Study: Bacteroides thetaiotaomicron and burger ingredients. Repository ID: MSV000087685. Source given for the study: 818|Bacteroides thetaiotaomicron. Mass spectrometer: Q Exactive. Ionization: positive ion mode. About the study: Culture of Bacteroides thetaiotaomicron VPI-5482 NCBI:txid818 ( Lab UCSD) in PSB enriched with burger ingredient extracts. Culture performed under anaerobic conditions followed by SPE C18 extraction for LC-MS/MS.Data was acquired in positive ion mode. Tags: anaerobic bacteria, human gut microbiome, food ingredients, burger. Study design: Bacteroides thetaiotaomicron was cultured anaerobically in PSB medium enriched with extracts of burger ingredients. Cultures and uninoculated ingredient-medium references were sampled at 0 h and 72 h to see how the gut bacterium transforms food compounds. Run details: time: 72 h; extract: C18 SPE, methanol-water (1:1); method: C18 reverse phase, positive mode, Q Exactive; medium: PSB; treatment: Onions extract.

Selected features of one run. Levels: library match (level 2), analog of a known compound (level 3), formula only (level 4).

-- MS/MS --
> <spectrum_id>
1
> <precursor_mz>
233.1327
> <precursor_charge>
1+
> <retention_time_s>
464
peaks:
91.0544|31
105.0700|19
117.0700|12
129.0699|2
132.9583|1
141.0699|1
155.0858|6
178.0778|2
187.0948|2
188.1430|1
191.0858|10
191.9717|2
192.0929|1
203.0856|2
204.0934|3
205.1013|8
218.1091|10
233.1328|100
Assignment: Composition C18H17+; not identified further. Confidence 1.00.
Peak assignments: 91.0544 = C7H7+; 105.0700 = C8H9+; 117.0700 = C9H9+; 129.0699 = C10H9+; 155.0858 = C12H11+ (loss of C6H6); 191.0858 = C15H11+ (loss of C3H6); 203.0856 = C16H11+ (loss of C2H6); 205.1013 = C16H13+ (loss of C2H4); 218.1091 = C17H14+•; 233.1328 = C18H17+ (precursor)

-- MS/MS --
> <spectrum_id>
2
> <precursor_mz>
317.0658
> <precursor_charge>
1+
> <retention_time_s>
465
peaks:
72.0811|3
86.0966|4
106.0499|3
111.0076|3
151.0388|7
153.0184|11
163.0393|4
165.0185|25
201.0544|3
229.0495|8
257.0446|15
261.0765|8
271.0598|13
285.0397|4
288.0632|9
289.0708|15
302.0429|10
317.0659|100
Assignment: Formula only (level 4): ion C16H13O7+; adduct uncertain.
Peak assignments: 111.0076 = C5H3O3+; 151.0388 = C8H7O3+; 153.0184 = C7H5O4+; 163.0393 = C9H7O3+; 165.0185 = C8H5O4+; 201.0544 = C12H9O3+; 229.0495 = C13H9O4+ (loss of C3H4O3); 257.0446 = C14H9O5+ (loss of C2H4O2); 261.0765 = C14H13O5+ (loss of C2O2); 271.0598 = C15H11O5+ (loss of CH2O2); 285.0397 = C15H9O6+ (loss of CH4O); 288.0632 = C15H12O6+•; 289.0708 = C15H13O6+ (loss of CO); 302.0429 = C15H10O7+•; 317.0659 = C16H13O7+ (precursor)

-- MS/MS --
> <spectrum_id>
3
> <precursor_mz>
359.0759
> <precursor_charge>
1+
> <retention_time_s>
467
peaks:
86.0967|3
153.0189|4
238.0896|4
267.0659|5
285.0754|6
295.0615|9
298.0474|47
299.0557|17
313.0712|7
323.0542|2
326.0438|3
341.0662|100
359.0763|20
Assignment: Likely formula C18H14O8 ([M+H]+, ion C18H15O8+). Confidence 0.92.
Peak assignments: 267.0659 = C16H11O4+ (loss of C2H4O4); 285.0754 = C16H13O5+ (loss of C2H2O3); 298.0474 = C16H10O6+•; 299.0557 = C16H11O6+ (loss of C2H4O2); 313.0712 = C17H13O6+ (loss of CH2O2); 341.0662 = C18H13O7+ (loss of H2O); 359.0763 = C18H15O8+ (precursor)

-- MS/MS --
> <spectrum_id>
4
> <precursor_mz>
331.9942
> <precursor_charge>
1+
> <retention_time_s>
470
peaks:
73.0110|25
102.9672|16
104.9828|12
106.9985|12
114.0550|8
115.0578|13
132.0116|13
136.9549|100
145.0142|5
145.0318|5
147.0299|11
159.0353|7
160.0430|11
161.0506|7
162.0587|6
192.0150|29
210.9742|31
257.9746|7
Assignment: Unknown.

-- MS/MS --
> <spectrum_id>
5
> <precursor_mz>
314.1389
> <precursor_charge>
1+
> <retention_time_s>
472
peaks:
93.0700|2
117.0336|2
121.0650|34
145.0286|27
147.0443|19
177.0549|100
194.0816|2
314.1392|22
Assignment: Neutral formula C18H19NO4 ([M+H]+); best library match feruloyltyramine, SMILES C(=CC(=O)NCCc1ccc(O)cc1)c1ccc(O)c(OC)c1. Belongs to Benzenoids / Phenols.
Peak assignments: 93.0700 = C7H9+; 117.0336 = C8H5O+; 121.0650 = C8H9O+ (piece *CCc1ccc(O)cc1); 145.0286 = C9H5O2+; 147.0443 = C9H7O2+ coumaroyl acylium; 177.0549 = C10H9O3+ feruloyl acylium; 194.0816 = C10H12NO3+ (piece *NC(=O)C=Cc1ccc(O)c(OC)c1); 314.1392 = C18H20NO4+ (precursor)
